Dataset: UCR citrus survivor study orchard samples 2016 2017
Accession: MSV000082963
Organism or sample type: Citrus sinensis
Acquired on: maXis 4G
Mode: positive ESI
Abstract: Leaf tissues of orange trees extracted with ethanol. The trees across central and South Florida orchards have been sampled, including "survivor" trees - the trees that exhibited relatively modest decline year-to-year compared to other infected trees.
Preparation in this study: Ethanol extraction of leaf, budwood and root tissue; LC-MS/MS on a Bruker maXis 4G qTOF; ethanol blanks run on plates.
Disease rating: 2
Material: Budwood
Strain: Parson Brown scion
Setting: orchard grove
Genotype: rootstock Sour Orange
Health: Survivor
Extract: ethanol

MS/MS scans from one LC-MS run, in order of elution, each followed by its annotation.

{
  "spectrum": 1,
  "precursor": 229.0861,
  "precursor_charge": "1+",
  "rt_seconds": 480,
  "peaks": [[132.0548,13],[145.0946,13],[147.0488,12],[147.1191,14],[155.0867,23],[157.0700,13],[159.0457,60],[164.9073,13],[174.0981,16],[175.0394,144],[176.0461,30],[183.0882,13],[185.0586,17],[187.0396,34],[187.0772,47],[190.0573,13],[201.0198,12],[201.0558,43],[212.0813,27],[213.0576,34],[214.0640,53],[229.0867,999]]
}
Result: Ion formula C14H13O3+; adduct and structure open. Estimated probability 0.99.
Peaks: 155.0867: C12H11+ (loss of C2H2O3); 175.0394: C10H7O3+ (loss of C4H6); 185.0586: C12H9O2+ (loss of C2H4O); 187.0396: C11H7O3+ (loss of C3H6); 201.0558: C12H9O3+ (loss of C2H4); 229.0867: C14H13O3+ precursor

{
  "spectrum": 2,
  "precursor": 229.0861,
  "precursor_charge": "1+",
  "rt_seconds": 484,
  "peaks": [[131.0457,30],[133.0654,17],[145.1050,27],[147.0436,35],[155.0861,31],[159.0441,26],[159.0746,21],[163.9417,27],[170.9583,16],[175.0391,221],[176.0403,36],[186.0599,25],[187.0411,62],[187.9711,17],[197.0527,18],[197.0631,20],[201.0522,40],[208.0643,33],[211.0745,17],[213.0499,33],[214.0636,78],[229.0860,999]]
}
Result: Ion formula C14H13O3+; adduct and structure open. Likely class: Coumarins and derivatives. Estimated probability 1.00.
Peaks: 133.0654: C9H9O+ (loss of C5H4O2); 147.0436: C9H7O2+ (loss of C5H6O); 155.0861: C12H11+ (loss of C2H2O3); 159.0441: C10H7O2+ (loss of C4H6O); 175.0391: C10H7O3+ (loss of C4H6); 211.0745: C14H11O2+ (loss of H2O); 229.0860: C14H13O3+ precursor

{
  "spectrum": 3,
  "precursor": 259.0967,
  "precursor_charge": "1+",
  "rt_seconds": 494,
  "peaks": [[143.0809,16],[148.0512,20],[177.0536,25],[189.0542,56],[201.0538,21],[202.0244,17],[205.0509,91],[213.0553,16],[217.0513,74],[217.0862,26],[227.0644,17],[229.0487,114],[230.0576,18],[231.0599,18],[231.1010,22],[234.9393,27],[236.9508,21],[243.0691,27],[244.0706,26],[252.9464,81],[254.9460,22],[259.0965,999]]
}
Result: Ion formula C15H15O4+; adduct and structure open. Estimated probability 0.99.
Peaks: 177.0536: C10H9O3+ (loss of C5H6O); 189.0542: C11H9O3+ (loss of C4H6O); 201.0538: C12H9O3+ (loss of C3H6O); 205.0509: C11H9O4+ (loss of C4H6); 213.0553: C13H9O3+ (loss of C2H6O); 217.0862: C13H13O3+ (loss of C2H2O); 229.0487: C13H9O4+ (loss of C2H6); 231.1010: C14H15O3+ (loss of CO); 259.0965: C15H15O4+ precursor

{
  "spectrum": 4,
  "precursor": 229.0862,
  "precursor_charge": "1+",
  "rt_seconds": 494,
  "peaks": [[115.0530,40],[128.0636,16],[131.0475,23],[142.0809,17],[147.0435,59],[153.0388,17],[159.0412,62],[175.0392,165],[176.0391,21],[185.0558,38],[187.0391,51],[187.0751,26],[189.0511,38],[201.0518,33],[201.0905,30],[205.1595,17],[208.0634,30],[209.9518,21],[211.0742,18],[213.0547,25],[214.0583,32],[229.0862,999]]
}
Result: Ion formula C14H13O3+; adduct and structure open. Estimated probability 0.99.
Chance of each structure: angenomalin, C=C(C)C1Cc2c(ccc3ccc(=O)oc23)O1 as [M+H]+ 0.13; 2-prop-1-en-2-yl-2,3-dihydrofuro[2,3-g]chromen-6-one, C=C(C)C1Cc2cc3oc(=O)ccc3cc2O1 as [M+H]+ 0.06; Marmesin, CC(C)(O)C1Cc2cc3ccc(=O)oc3cc2O1 as [M+H-H2O]+ 0.05; not listed 0.76
Peaks: 115.0530: C9H7+ (loss of C5H6O3); 131.0475: C9H7O+ (loss of C5H6O2); 147.0435: C9H7O2+ (loss of C5H6O); 175.0392: C10H7O3+ (loss of C4H6); 187.0391: C11H7O3+ (loss of C3H6); 187.0751: C12H11O2+ (loss of C2H2O); 201.0905: C13H13O2+ (loss of CO); 211.0742: C14H11O2+ (loss of H2O); 213.0547: C13H9O3+ (loss of CH4); 229.0862: C14H13O3+ precursor

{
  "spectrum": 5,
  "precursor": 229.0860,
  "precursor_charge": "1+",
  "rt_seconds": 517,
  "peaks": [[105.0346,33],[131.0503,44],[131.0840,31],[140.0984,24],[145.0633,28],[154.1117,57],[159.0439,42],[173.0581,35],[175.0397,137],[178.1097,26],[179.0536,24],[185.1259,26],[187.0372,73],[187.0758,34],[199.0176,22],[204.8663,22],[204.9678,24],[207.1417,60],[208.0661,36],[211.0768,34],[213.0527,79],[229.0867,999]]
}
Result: Ion formula C14H13O3+; adduct and structure open. Estimated probability 0.99.
Peaks: 105.0346: C7H5O+ (loss of C7H8O2); 131.0503: C9H7O+ (loss of C5H6O2); 131.0840: C10H11+ (loss of C4H2O3); 145.0633: C10H9O+ (loss of C4H4O2); 159.0439: C10H7O2+ (loss of C4H6O); 173.0581: C11H9O2+ (loss of C3H4O); 175.0397: C10H7O3+ (loss of C4H6); 187.0372: C11H7O3+ (loss of C3H6); 187.0758: C12H11O2+ (loss of C2H2O); 211.0768: C14H11O2+ (loss of H2O); 213.0527: C13H9O3+ (loss of CH4); 229.0867: C14H13O3+ precursor

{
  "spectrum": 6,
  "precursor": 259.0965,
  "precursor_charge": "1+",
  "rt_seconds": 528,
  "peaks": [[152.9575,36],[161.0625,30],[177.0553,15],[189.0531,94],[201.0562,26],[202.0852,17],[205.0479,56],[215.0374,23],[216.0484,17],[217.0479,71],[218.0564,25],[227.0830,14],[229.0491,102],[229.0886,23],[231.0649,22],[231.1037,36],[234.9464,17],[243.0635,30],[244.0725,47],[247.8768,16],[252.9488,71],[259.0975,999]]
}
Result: Ion formula C15H15O4+; adduct and structure open. Estimated probability 0.96.
Chance of each structure for C15H14O4 [M+H]+: Ptaeroxylin, CC1=CCc2c(cc3oc(C)cc(=O)c3c2O)OC1 0.10; not listed 0.90
Peaks: 177.0553: C10H9O3+ (loss of C5H6O); 189.0531: C11H9O3+ (loss of C4H6O); 205.0479: C11H9O4+ (loss of C4H6); 217.0479: C12H9O4+ (loss of C3H6); 229.0491: C13H9O4+ (loss of C2H6); 231.0649: C13H11O4+ (loss of C2H4); 243.0635: C14H11O4+ (loss of CH4); 259.0975: C15H15O4+ precursor

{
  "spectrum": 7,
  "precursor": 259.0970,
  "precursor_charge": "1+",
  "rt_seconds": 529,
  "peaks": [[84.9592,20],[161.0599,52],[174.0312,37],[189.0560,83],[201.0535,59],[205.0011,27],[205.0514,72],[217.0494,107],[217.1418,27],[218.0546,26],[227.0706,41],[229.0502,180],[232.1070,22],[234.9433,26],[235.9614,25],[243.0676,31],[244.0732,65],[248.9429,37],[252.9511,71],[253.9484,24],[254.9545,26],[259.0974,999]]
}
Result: Ion formula C15H15O4+; adduct and structure open. Estimated probability 0.98.
Chance of each structure for C15H14O4 [M+H]+: 5-Methoxyseselin, COc1cc2c(c3oc(=O)ccc13)C=CC(C)(C)O2 0.09; Alloxanthoxyletin, COc1cc2oc(=O)ccc2c2c1C=CC(C)(C)O2 0.06; Ptaeroxylin, CC1=CCc2c(cc3oc(C)cc(=O)c3c2O)OC1 0.05; not listed 0.80
Peaks: 161.0599: C10H9O2+ (loss of C5H6O2); 189.0560: C11H9O3+ (loss of C4H6O); 201.0535: C12H9O3+ (loss of C3H6O); 217.0494: C12H9O4+ (loss of C3H6); 227.0706: C14H11O3+ (loss of CH4O); 229.0502: C13H9O4+ (loss of C2H6); 259.0974: C15H15O4+ precursor

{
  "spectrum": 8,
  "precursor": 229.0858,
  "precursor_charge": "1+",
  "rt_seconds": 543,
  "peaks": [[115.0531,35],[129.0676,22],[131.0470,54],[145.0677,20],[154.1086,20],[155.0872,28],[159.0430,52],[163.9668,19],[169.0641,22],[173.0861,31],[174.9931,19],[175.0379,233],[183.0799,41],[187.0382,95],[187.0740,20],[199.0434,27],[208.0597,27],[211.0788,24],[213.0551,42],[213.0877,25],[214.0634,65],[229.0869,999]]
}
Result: Ion C14H13O3+, likely [M+H]+ of C14H12O3; structure open. Estimated probability 0.91.
Chance of each structure for C14H12O3 [M+H]+: Seselin, CC1(C)C=Cc2c(ccc3ccc(=O)oc23)O1 0.18; Xanthyletin, CC1(C)C=Cc2cc3ccc(=O)oc3cc2O1 0.11; not listed 0.71
Peaks: 115.0531: C9H7+ (loss of C5H6O3); 159.0430: C10H7O2+ (loss of C4H6O); 169.0641: C12H9O+ (loss of C2H4O2); 175.0379: C10H7O3+ (loss of C4H6); 183.0799: C13H11O+ (loss of CH2O2); 187.0382: C11H7O3+ (loss of C3H6); 187.0740: C12H11O2+ (loss of C2H2O); 213.0551: C13H9O3+ (loss of CH4); 229.0869: C14H13O3+ precursor

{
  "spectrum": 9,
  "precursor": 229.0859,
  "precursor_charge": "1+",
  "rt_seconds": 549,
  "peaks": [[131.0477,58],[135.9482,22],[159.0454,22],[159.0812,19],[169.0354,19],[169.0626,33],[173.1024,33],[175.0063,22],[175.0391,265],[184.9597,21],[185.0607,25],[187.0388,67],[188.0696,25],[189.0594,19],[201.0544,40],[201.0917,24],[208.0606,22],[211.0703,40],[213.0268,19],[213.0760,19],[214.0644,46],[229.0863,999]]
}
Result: Ion formula C14H13O3+; adduct and structure open. Estimated probability 1.00.
Chance of each structure: angenomalin, C=C(C)C1Cc2c(ccc3ccc(=O)oc23)O1 as [M+H]+ 0.13; 2-prop-1-en-2-yl-2,3-dihydrofuro[2,3-g]chromen-6-one, C=C(C)C1Cc2cc3oc(=O)ccc3cc2O1 as [M+H]+ 0.03; Marmesin, CC(C)(O)C1Cc2cc3ccc(=O)oc3cc2O1 as [M+H-H2O]+ 0.03; not listed 0.81
Peaks: 131.0477: C9H7O+ (loss of C5H6O2); 159.0812: C11H11O+ (loss of C3H2O2); 175.0391: C10H7O3+ (loss of C4H6); 185.0607: C12H9O2+ (loss of C2H4O); 187.0388: C11H7O3+ (loss of C3H6); 201.0544: C12H9O3+ (loss of C2H4); 201.0917: C13H13O2+ (loss of CO); 229.0863: C14H13O3+ precursor

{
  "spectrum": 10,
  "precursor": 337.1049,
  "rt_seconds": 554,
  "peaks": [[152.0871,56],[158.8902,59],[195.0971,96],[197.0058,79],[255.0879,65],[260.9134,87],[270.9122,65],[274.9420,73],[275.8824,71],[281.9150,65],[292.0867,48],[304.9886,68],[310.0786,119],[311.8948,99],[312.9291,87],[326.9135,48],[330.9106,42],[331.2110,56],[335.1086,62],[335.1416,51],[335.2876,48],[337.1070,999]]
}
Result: Unknown.

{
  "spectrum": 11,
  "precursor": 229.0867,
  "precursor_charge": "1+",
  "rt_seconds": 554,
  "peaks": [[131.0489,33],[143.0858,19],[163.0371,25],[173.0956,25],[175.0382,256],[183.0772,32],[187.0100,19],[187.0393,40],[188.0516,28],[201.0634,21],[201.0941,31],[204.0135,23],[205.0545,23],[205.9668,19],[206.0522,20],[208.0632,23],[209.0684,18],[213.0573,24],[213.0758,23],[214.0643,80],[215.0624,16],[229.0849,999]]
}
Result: Ion formula C14H13O3+; adduct and structure open. Estimated probability 0.94.
Peaks: 131.0489: C9H7O+ (loss of C5H6O2); 143.0858: C11H11+ (loss of C3H2O3); 173.0956: C12H13O+ (loss of C2O2); 175.0382: C10H7O3+ (loss of C4H6); 187.0393: C11H7O3+ (loss of C3H6); 229.0849: C14H13O3+ precursor

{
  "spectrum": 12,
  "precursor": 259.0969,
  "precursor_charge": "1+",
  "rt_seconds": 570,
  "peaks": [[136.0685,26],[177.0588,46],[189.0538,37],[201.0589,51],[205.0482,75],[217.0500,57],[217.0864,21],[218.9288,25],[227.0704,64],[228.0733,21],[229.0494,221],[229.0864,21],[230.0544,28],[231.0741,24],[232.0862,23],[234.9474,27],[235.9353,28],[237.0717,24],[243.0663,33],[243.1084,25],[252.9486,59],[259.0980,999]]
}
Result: Ion formula C15H15O4+; adduct and structure open. Estimated probability 0.99.
Chance of each structure for C15H14O4 [M+H]+: 5-Methoxyseselin, COc1cc2c(c3oc(=O)ccc13)C=CC(C)(C)O2 0.12; 4-methoxy-8,8-dimethylpyrano[2,3-f]chromen-2-one, COc1cc(=O)oc2c3c(ccc12)OC(C)(C)C=C3 0.03; not listed 0.85
Peaks: 189.0538: C11H9O3+ (loss of C4H6O); 205.0482: C11H9O4+ (loss of C4H6); 217.0500: C12H9O4+ (loss of C3H6); 217.0864: C13H13O3+ (loss of C2H2O); 227.0704: C14H11O3+ (loss of CH4O); 229.0494: C13H9O4+ (loss of C2H6); 229.0864: C14H13O3+ (loss of CH2O); 243.0663: C14H11O4+ (loss of CH4); 259.0980: C15H15O4+ precursor

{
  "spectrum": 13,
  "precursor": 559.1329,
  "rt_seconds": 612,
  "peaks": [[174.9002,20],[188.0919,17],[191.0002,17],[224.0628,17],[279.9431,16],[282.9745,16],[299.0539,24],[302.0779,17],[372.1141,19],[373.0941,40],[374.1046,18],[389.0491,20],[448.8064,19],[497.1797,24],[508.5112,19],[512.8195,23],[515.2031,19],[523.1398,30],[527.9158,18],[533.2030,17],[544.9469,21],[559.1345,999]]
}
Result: No confident match or formula.

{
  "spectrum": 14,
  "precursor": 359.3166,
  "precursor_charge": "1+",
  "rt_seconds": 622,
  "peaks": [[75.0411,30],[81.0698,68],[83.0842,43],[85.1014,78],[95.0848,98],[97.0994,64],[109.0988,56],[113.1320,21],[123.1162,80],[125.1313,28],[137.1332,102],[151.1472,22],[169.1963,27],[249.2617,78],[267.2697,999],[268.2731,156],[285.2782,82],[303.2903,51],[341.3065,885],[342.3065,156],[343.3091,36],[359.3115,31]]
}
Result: Ion formula C21H43O4+; adduct and structure open. Estimated probability 1.00.
Peaks: 81.0698: C6H9+; 83.0842: C6H11+; 85.1014: C6H13+; 95.0848: C7H11+; 123.1162: C9H15+; 137.1332: C10H17+; 267.2697: C18H35O+ (loss of C3H8O3); 285.2782: C18H37O2+ (loss of C3H6O2); 303.2903: C18H39O3+ (loss of C3H4O); 341.3065: C21H41O3+ (loss of H2O); 359.3115: C21H43O4+ precursor

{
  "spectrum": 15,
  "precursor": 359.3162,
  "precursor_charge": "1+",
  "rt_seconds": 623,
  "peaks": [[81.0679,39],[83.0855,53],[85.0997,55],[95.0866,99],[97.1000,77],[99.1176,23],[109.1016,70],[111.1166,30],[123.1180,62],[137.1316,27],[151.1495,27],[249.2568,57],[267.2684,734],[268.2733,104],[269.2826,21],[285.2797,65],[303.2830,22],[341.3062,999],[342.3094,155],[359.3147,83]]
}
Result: Ion formula C21H43O4+; adduct and structure open. Likely class: Glycerolipids. Estimated probability 1.00.
Peaks: 83.0855: C6H11+; 85.0997: C6H13+; 95.0866: C7H11+; 97.1000: C7H13+; 109.1016: C8H13+; 123.1180: C9H15+; 249.2568: C18H33+ (loss of C3H10O4); 267.2684: C18H35O+ (loss of C3H8O3); 285.2797: C18H37O2+ (loss of C3H6O2); 341.3062: C21H41O3+ (loss of H2O); 359.3147: C21H43O4+ precursor

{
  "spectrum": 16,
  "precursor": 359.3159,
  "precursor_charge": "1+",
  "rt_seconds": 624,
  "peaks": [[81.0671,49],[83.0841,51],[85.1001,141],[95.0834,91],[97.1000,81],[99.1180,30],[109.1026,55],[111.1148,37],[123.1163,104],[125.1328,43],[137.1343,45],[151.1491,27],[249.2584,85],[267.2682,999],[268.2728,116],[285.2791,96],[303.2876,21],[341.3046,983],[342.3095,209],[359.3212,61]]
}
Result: Ion formula C21H43O4+; adduct and structure open. Likely class: Glycerolipids. Estimated probability 1.00.
Peaks: 83.0841: C6H11+; 85.1001: C6H13+; 97.1000: C7H13+; 123.1163: C9H15+; 125.1328: C9H17+; 249.2584: C18H33+ (loss of C3H10O4); 267.2682: C18H35O+ (loss of C3H8O3); 285.2791: C18H37O2+ (loss of C3H6O2); 341.3046: C21H41O3+ (loss of H2O)

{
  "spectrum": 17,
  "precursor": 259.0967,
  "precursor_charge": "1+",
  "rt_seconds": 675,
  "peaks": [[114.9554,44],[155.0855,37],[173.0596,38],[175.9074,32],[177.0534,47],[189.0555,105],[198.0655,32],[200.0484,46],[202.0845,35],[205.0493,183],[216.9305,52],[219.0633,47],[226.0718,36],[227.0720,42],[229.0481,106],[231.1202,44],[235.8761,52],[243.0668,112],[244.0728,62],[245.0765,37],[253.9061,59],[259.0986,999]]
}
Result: Ion formula C15H15O4+; adduct and structure open. Estimated probability 0.93.
Chance of each structure for C15H14O4 [M+H]+: 5-hydroxy-2,2,8-trimethylpyrano[2,3-f]chromen-10-one, Cc1cc(=O)c2c3c(c(O)cc2o1)C=CC(C)(C)O3 0.05; 5-Methoxyseselin, COc1cc2c(c3oc(=O)ccc13)C=CC(C)(C)O2 0.05; not listed 0.90
Peaks: 155.0855: C12H11+ (loss of C3H4O4); 173.0596: C11H9O2+ (loss of C4H6O2); 177.0534: C10H9O3+ (loss of C5H6O); 189.0555: C11H9O3+ (loss of C4H6O); 205.0493: C11H9O4+ (loss of C4H6); 219.0633: C12H11O4+ (loss of C3H4); 227.0720: C14H11O3+ (loss of CH4O); 229.0481: C13H9O4+ (loss of C2H6); 243.0668: C14H11O4+ (loss of CH4); 259.0986: C15H15O4+ precursor

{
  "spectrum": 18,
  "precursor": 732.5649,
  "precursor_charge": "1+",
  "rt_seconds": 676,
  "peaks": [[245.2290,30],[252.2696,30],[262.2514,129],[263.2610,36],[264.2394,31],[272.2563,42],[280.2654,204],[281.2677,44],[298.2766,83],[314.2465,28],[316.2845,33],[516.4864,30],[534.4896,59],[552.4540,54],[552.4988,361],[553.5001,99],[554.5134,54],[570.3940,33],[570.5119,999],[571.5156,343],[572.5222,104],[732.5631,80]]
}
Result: Ion C40H78NO10+, likely [M+H]+ of C40H77NO10; structure open. Likely class: Sphingolipids. Estimated probability 0.95.
Peaks: 262.2514: C18H32N+; 272.2563: C16H34NO2+; 280.2654: C18H34NO+; 534.4896: C34H64NO3+ (loss of C6H14O7); 552.4988: C34H66NO4+ (loss of C6H12O6); 554.5134: C34H68NO4+ (loss of C6H10O6); 570.5119: C34H68NO5+ (loss of C6H10O5); 572.5222: C34H70NO5+ (loss of C6H8O5); 732.5631: C40H78NO10+ precursor

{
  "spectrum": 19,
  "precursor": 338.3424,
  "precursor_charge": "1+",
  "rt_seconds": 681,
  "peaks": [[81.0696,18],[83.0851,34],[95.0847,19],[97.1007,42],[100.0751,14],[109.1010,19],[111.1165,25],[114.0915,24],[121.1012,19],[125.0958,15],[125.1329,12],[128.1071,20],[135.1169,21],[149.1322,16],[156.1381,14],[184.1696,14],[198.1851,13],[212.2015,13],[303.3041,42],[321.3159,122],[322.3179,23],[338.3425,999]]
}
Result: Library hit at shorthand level: FA 22:1 amide | C22H43NO | [M+H]+. The chain is known only by its carbons and double bonds.
Peaks: 81.0696: C6H9+; 83.0851: C6H11+; 95.0847: C7H11+; 97.1007: C7H13+; 100.0751: C5H10NO+; 109.1010: C8H13+; 111.1165: C8H15+; 114.0915: C6H12NO+; 121.1012: C9H13+; 125.0958: C8H13O+; 125.1329: C9H17+; 128.1071: C7H14NO+; 135.1169: C10H15+; 149.1322: C11H17+ (loss of C11H27NO); 156.1381: C9H18NO+ (loss of C13H26); 184.1696: C11H22NO+ (loss of C11H22); 198.1851: C12H24NO+ (loss of C10H20); 212.2015: C13H26NO+ (loss of C9H18); 303.3041: C22H39+ (loss of H2O + NH3); 321.3159: C22H41O+ (loss of NH3); 338.3425: C22H44NO+ precursor

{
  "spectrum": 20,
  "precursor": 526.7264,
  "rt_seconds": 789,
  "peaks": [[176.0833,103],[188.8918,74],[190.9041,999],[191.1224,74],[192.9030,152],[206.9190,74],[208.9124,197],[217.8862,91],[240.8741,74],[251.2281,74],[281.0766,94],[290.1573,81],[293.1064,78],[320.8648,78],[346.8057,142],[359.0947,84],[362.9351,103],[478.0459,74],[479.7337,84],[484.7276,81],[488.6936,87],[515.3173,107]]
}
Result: Unassigned.

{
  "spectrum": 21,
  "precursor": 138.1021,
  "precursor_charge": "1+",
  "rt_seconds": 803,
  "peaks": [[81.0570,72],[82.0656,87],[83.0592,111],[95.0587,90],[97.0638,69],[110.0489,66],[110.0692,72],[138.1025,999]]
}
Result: Ion C7H12N3+, likely [M+H]+ of C7H11N3; structure open. Estimated probability 0.94.
Chance of each structure for C7H11N3 [M+H]+: 4-cyclopropyl-1-methylimidazol-2-amine, Cn1cc(C2CC2)nc1N 0.09; 2-methyl-4,5,6,7-tetrahydropyrazolo[3,4-b]pyridine, Cn1cc2c(n1)NCCC2 0.08; 3-methyl-5,6,7,8-tetrahydroimidazo[1,5-a]pyrazine, Cc1ncc2n1CCNC2 0.04; not listed 0.79
Peaks: 82.0656: C5H8N+ (loss of C2H4N2); 83.0592: C4H7N2+ (loss of C3H5N); 138.1025: C7H12N3+ precursor

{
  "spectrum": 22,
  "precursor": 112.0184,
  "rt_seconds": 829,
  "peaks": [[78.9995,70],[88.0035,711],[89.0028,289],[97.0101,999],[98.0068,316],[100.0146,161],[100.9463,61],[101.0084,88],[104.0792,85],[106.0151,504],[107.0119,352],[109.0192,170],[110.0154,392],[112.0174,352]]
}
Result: Not annotated.

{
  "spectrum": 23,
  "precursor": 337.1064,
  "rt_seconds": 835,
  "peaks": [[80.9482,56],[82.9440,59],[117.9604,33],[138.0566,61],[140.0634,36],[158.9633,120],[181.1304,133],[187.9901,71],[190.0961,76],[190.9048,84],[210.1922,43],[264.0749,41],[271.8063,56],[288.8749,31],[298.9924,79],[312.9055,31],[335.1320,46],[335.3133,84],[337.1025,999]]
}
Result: Unknown.

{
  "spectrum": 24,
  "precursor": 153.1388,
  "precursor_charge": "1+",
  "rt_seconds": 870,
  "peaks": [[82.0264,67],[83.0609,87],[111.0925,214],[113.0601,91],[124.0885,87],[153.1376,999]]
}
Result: Ion formula C9H17N2+; adduct and structure open. Estimated probability 0.98.
Peaks: 83.0609: C4H7N2+ (loss of C5H10); 111.0925: C6H11N2+ (loss of C3H6); 153.1376: C9H17N2+ precursor

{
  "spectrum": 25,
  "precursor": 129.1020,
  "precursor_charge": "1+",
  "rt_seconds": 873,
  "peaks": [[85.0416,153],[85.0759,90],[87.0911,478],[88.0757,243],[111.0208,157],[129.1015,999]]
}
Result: Ion formula C6H13N2O+; adduct and structure open. Estimated probability 1.00.
Peaks: 85.0759: C4H9N2+ (loss of C2H4O); 87.0911: C4H11N2+ (loss of C2H2O); 88.0757: C4H10NO+ (loss of C2H3N); 129.1015: C6H13N2O+ precursor
